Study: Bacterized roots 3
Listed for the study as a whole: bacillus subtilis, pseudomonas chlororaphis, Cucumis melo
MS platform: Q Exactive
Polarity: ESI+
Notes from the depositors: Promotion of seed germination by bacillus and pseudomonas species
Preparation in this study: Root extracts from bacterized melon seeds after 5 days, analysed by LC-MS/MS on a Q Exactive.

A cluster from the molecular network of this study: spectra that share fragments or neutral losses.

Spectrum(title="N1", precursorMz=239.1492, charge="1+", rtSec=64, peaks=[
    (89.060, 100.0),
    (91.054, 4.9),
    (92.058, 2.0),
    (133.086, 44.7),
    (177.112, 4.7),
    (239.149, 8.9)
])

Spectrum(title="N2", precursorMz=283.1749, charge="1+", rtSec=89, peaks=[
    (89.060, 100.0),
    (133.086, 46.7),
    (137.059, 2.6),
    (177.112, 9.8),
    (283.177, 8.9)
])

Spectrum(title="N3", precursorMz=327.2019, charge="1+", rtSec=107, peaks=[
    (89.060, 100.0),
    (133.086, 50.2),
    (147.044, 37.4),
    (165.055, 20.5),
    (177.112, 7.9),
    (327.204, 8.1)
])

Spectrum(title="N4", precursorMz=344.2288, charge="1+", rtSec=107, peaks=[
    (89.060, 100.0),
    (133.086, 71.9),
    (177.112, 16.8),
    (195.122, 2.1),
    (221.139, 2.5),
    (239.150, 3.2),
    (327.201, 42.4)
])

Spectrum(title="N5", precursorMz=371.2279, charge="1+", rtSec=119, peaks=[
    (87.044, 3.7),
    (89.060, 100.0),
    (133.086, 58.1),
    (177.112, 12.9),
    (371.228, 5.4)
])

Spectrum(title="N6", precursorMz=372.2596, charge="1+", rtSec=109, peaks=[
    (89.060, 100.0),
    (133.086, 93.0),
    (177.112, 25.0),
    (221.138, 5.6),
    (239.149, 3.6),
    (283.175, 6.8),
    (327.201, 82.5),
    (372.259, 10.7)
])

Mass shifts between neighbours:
N4 to N6: +28.031, +C2H4
N2 to N4: +61.054, +C2H7NO
N3 to N4: +17.027, +H3N
N2 to N5: +88.053, +C4H8O2
N1 to N5: +132.079, +C6H12O3

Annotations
N4: [M+NH4]+ of C14H30O8: heptaethylene glycol, OCCOCCOCCOCCOCCOCCOCCO. Confidence 0.96.
N6: Ion C16H38NO8+, likely [M+NH4]+ of C16H34O8; structure open. Likely class: Organooxygen compounds.
N2: Peaks explained: 177.112 C8H17O4+, 133.086 C6H13O3+, 89.060 C4H9O2+. Level 2: Hexaethylene glycol | C12H26O7 | [M+H]+ | O(CCOCCOCCO)CCOCCOCCO
N3: Composition C14H31O8+; not identified further. Likely class: Organooxygen compounds. Confidence 1.00.
N5: Composition C16H35O9+; not identified further. Confidence 0.99.
N1: Composition C10H23O6+; not identified further.
